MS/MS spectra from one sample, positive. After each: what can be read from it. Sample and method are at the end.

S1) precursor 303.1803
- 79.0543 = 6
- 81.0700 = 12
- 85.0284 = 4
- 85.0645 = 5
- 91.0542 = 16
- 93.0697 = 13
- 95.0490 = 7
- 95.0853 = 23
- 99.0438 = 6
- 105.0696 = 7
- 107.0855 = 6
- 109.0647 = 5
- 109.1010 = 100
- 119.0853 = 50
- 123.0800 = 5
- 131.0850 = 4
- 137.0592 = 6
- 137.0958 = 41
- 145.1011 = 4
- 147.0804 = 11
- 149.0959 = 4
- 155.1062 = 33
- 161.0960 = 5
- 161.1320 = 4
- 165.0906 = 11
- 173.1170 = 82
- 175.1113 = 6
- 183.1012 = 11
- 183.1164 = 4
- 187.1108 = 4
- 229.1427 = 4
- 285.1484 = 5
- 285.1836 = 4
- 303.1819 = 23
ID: Likely formula C15H26O6 ([M+H]+, ion C15H27O6+). Estimated probability 0.93. Observed at 213 s.
Peaks: 79.0543 C6H7+; 81.0700 C6H9+; 85.0284 C4H5O2+; 85.0645 C5H9O+; 91.0542 C7H7+; 93.0697 C7H9+; 95.0490 C6H7O+; 95.0853 C7H11+; 99.0438 C5H7O2+; 105.0696 C8H9+; 107.0855 C8H11+; 109.0647 C7H9O+; 109.1010 C8H13+; 119.0853 C9H11+; 123.0800 C8H11O+; 131.0850 C10H11+; 137.0592 C8H9O2+; 137.0958 C9H13O+; 145.1011 C11H13+; 147.0804 C10H11O+; 149.0959 C10H13O+; 155.1062 C9H15O2+; 161.0960 C11H13O+; 161.1320 C12H17+; 165.0906 C10H13O2+; 173.1170 C9H17O3+; 175.1113 C12H15O+; 183.1012 C10H15O3+; 183.1164 C14H15+; 187.1108 C13H15O+; 229.1427 C12H21O4+; 303.1819 C15H27O6+ (precursor)

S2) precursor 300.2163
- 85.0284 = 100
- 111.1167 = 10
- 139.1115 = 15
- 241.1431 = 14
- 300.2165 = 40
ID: acylcarnitine; CAR 9:1; C16H29NO4; [M+H]+. Observed at 213 s.
Peaks: 85.0284 C4H5O2+; 111.1167 C8H15+; 139.1115 C9H15O+; 241.1431 C13H21O4+; 300.2165 C16H30NO4+ (precursor)

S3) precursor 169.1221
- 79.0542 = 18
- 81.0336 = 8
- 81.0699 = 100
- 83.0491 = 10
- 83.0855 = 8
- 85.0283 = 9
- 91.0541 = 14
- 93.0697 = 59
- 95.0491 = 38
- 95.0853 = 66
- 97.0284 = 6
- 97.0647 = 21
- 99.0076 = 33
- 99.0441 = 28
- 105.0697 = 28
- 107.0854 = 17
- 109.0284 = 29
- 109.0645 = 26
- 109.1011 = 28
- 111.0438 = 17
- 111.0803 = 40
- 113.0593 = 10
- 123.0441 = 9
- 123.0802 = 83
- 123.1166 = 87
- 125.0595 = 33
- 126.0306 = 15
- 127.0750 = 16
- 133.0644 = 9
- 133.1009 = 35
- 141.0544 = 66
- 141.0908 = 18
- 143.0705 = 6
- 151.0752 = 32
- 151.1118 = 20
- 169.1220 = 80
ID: Likely formula C10H16O2 ([M+H]+, ion C10H17O2+). Estimated probability 0.76. Observed at 215 s.
Peaks: 79.0542 C6H7+; 81.0336 C5H5O+; 81.0699 C6H9+; 83.0491 C5H7O+; 83.0855 C6H11+; 85.0283 C4H5O2+; 91.0541 C7H7+; 93.0697 C7H9+; 95.0491 C6H7O+; 95.0853 C7H11+; 97.0284 C5H5O2+; 97.0647 C6H9O+; 99.0441 C5H7O2+; 105.0697 C8H9+; 107.0854 C8H11+; 109.0645 C7H9O+; 109.1011 C8H13+; 111.0438 C6H7O2+; 111.0803 C7H11O+; 113.0593 C6H9O2+; 123.0802 C8H11O+; 123.1166 C9H15+; 125.0595 C7H9O2+; 127.0750 C7H11O2+; 133.1009 C10H13+; 141.0908 C8H13O2+; 151.1118 C10H15O+; 169.1220 C10H17O2+ (precursor)

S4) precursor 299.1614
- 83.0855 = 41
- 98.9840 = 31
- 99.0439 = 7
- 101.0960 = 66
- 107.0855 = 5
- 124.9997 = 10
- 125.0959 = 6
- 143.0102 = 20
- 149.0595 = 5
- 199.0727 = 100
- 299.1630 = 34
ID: C12H27O6P, [M+H]+: Bis(2-butoxyethyl) hydrogen phosphate or an isomer (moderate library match). CCCCOCCOP(=O)(O)OCCOCCCC. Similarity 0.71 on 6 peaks. Observed at 216 s.
Peaks: 83.0855 C6H11+; 98.9840 H4O4P+; 101.0960 C6H13O+; 143.0102 C2H8O5P+; 199.0727 C6H16O5P+; 299.1630 C12H28O6P+ (precursor)

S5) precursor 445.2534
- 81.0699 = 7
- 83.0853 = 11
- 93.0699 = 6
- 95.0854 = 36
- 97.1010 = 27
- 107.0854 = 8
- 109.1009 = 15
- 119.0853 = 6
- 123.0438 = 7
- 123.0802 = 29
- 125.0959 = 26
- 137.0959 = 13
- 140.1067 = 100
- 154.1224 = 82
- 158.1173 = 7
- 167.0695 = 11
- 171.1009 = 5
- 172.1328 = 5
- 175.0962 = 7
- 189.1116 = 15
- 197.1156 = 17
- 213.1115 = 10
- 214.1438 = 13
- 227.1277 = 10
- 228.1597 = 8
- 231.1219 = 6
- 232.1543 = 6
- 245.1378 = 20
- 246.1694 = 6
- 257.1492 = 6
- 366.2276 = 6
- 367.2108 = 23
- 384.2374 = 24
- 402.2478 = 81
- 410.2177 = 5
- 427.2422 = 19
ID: Likely formula C21H36N2O8 ([M+H]+, ion C21H37N2O8+). Estimated probability 0.93. Observed at 218 s.
Peaks: 81.0699 C6H9+; 83.0853 C6H11+; 93.0699 C7H9+; 95.0854 C7H11+; 97.1010 C7H13+; 107.0854 C8H11+; 109.1009 C8H13+; 119.0853 C9H11+; 123.0438 C7H7O2+; 123.0802 C8H11O+; 125.0959 C8H13O+; 137.0959 C9H13O+; 140.1067 C8H14NO+; 154.1224 C9H16NO+; 158.1173 C8H16NO2+; 167.0695 C9H11O3+; 171.1009 C9H15O3+; 172.1328 C9H18NO2+; 175.0962 C8H15O4+; 189.1116 C9H17O4+; 213.1115 C11H17O4+; 214.1438 C11H20NO3+; 227.1277 C12H19O4+; 228.1597 C12H22NO3+; 231.1219 C11H19O5+; 232.1543 C11H22NO4+; 245.1378 C12H21O5+; 246.1694 C12H24NO4+; 257.1492 C12H21N2O4+; 366.2276 C20H32NO5+; 367.2108 C20H31O6+; 384.2374 C20H34NO6+; 402.2478 C20H36NO7+; 410.2177 C21H32NO7+; 427.2422 C21H35N2O7+

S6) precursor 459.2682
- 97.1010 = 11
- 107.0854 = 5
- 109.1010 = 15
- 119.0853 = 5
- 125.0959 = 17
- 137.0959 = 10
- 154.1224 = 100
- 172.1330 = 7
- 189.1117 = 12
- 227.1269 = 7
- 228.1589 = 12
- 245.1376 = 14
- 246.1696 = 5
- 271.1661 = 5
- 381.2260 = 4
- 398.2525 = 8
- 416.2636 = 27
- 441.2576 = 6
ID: Likely formula C22H38N2O8 ([M+H]+, ion C22H39N2O8+). Estimated probability 0.92. Observed at 229 s.
Peaks: 97.1010 C7H13+; 107.0854 C8H11+; 109.1010 C8H13+; 119.0853 C9H11+; 125.0959 C8H13O+; 137.0959 C9H13O+; 154.1224 C9H16NO+; 172.1330 C9H18NO2+; 189.1117 C9H17O4+; 227.1269 C12H19O4+; 228.1589 C12H22NO3+; 245.1376 C12H21O5+; 246.1696 C12H24NO4+; 271.1661 C13H23N2O4+; 381.2260 C21H33O6+; 398.2525 C21H36NO6+; 416.2636 C21H38NO7+; 441.2576 C22H37N2O7+

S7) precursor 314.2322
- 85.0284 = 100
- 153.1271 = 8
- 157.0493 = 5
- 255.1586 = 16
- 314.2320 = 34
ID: acylcarnitine; CAR 10:1; C17H31NO4; [M+H]+. Observed at 243 s.
Peaks: 85.0284 C4H5O2+; 153.1271 C10H17O+; 157.0493 C7H9O4+; 255.1586 C14H23O4+; 314.2320 C17H32NO4+ (precursor)

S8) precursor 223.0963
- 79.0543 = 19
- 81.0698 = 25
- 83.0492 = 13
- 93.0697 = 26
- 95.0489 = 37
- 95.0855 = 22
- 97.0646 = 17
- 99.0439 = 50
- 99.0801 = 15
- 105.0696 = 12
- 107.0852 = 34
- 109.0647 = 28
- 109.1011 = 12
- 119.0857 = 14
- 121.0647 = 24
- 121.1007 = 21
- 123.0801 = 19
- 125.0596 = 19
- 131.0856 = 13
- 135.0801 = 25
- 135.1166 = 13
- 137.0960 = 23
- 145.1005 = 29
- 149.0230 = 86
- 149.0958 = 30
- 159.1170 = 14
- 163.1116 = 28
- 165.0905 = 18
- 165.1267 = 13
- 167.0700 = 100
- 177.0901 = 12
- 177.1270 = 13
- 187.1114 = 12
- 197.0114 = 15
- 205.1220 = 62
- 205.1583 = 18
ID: Likely formula C12H14O4 ([M+H]+, ion C12H15O4+). Estimated probability 1.00. Observed at 257 s.
Possible structures for C12H14O4 [M+H]+ (probability): Monobutyl phthalate, CCCCOC(=O)c1ccccc1C(=O)O (0.17); Diethyl phthalate, CCOC(=O)c1ccccc1C(=O)OCC (0.05); none of these (0.78)
Peaks: 79.0543 C6H7+; 81.0698 C6H9+; 83.0492 C5H7O+; 93.0697 C7H9+; 95.0489 C6H7O+; 95.0855 C7H11+; 97.0646 C6H9O+; 99.0439 C5H7O2+; 99.0801 C6H11O+; 105.0696 C8H9+; 107.0852 C8H11+; 109.0647 C7H9O+; 109.1011 C8H13+; 119.0857 C9H11+; 121.0647 C8H9O+; 121.1007 C9H13+; 123.0801 C8H11O+; 125.0596 C7H9O2+; 131.0856 C10H11+; 135.0801 C9H11O+; 135.1166 C10H15+; 137.0960 C9H13O+; 145.1005 C11H13+; 149.0230 C8H5O3+; 149.0958 C10H13O+; 165.0905 C10H13O2+; 167.0700 C9H11O3+; 177.0901 C11H13O2+

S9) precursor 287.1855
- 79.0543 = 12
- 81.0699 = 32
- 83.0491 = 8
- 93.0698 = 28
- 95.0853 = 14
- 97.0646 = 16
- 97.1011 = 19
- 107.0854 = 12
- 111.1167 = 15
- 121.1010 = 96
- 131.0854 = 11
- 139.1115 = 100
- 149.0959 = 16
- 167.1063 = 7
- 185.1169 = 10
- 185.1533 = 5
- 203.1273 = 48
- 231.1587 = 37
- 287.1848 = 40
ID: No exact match. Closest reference: 10-Methoxy-10-oxodecanoic acid, COC(=O)CCCCCCCCC(=O)O ([M+H]+ 217.1434), shifted by +70.0419 (+C4H6O). (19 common, 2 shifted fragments) So [M+H]+ of C15H26O5. The formula is firmer than the structure. Observed at 261 s.
Peaks: 79.0543 C6H7+; 81.0699 C6H9+; 83.0491 C5H7O+; 93.0698 C7H9+; 95.0853 C7H11+; 97.0646 C6H9O+; 97.1011 C7H13+; 107.0854 C8H11+; 111.1167 C8H15+; 121.1010 C9H13+; 131.0854 C10H11+; 139.1115 C9H15O+; 149.0959 C10H13O+; 167.1063 C10H15O2+; 185.1169 C10H17O3+; 203.1273 C10H19O4+; 287.1848 C15H27O5+ (precursor)

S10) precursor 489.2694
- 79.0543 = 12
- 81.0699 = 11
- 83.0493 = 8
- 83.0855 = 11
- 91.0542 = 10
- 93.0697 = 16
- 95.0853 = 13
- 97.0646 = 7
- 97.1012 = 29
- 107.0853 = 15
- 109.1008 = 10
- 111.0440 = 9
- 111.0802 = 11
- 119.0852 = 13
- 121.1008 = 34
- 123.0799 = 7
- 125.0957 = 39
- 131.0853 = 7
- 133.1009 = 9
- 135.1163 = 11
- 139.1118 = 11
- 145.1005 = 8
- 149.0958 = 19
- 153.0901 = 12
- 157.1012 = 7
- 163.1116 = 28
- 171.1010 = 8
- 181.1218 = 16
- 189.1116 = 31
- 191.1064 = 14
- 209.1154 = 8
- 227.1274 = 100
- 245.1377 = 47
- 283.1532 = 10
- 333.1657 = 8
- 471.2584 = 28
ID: Composition C24H41O10+; not identified further. Estimated probability 0.98. Observed at 262 s.
Peaks: 79.0543 C6H7+; 81.0699 C6H9+; 83.0493 C5H7O+; 83.0855 C6H11+; 91.0542 C7H7+; 93.0697 C7H9+; 95.0853 C7H11+; 97.0646 C6H9O+; 97.1012 C7H13+; 107.0853 C8H11+; 109.1008 C8H13+; 111.0440 C6H7O2+; 111.0802 C7H11O+; 119.0852 C9H11+; 121.1008 C9H13+; 123.0799 C8H11O+; 125.0957 C8H13O+; 131.0853 C10H11+; 133.1009 C10H13+; 135.1163 C10H15+; 139.1118 C9H15O+; 145.1005 C11H13+; 149.0958 C10H13O+; 153.0901 C9H13O2+; 157.1012 C12H13+; 163.1116 C11H15O+; 171.1010 C9H15O3+; 181.1218 C11H17O2+; 189.1116 C9H17O4+; 191.1064 C12H15O2+; 227.1274 C12H19O4+; 245.1377 C12H21O5+; 283.1532 C15H23O5+; 471.2584 C24H39O9+

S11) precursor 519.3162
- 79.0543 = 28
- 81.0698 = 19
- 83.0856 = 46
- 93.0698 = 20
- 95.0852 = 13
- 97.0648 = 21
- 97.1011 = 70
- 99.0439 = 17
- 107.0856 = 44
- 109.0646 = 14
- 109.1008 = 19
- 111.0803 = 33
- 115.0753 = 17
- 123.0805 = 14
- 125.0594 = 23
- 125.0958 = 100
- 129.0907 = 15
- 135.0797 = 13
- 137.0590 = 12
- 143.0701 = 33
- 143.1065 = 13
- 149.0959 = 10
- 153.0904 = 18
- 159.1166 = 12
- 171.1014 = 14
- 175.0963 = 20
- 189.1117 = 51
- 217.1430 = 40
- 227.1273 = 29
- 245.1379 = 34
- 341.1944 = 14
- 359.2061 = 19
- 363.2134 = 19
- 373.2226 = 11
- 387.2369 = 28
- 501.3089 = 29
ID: Level 4: C26H46O10 | [M+H]+. Observed at 278 s.
Peaks: 79.0543 C6H7+; 81.0698 C6H9+; 83.0856 C6H11+; 93.0698 C7H9+; 95.0852 C7H11+; 97.0648 C6H9O+; 97.1011 C7H13+; 99.0439 C5H7O2+; 107.0856 C8H11+; 109.0646 C7H9O+; 109.1008 C8H13+; 111.0803 C7H11O+; 115.0753 C6H11O2+; 123.0805 C8H11O+; 125.0594 C7H9O2+; 125.0958 C8H13O+; 129.0907 C7H13O2+; 135.0797 C9H11O+; 137.0590 C8H9O2+; 143.0701 C7H11O3+; 143.1065 C8H15O2+; 149.0959 C10H13O+; 153.0904 C9H13O2+; 159.1166 C12H15+; 171.1014 C9H15O3+; 175.0963 C8H15O4+; 189.1117 C9H17O4+; 217.1430 C11H21O4+; 227.1273 C12H19O4+; 245.1379 C12H21O5+; 341.1944 C18H29O6+; 359.2061 C18H31O7+; 373.2226 C19H33O7+; 387.2369 C20H35O7+

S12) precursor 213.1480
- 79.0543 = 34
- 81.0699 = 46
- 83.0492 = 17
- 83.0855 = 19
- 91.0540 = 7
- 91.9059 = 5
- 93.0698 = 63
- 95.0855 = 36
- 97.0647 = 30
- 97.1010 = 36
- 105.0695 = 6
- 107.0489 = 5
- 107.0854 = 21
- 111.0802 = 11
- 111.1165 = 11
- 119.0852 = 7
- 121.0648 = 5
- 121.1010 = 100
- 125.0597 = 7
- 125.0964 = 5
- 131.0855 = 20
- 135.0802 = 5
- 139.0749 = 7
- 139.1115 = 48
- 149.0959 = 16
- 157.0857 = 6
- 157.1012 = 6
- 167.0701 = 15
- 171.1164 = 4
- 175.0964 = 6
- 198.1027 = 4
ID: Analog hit: 10-Methoxy-10-oxodecanoic acid | COC(=O)CCCCCCCCC(=O)O | [M+H-H2O]+ | delta +14.0157 | +CH2. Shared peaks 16, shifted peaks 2. Ion formula C12H21O3+. The scaffold is a hypothesis. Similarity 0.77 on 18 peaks. Observed at 282 s.
Peaks: 79.0543 C6H7+; 81.0699 C6H9+; 83.0492 C5H7O+; 83.0855 C6H11+; 91.0540 C7H7+; 93.0698 C7H9+; 95.0855 C7H11+; 97.0647 C6H9O+; 97.1010 C7H13+; 105.0695 C8H9+; 107.0854 C8H11+; 111.0802 C7H11O+; 111.1165 C8H15+; 119.0852 C9H11+; 121.1010 C9H13+; 125.0597 C7H9O2+; 131.0855 C10H11+; 139.1115 C9H15O+; 149.0959 C10H13O+

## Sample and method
Species named by the depositors: Homo sapiens
Acquired on: Q Exactive
Extract: ethanol
Setting: house
Material: surface swab
Data set: Homechem LCMS data
MassIVE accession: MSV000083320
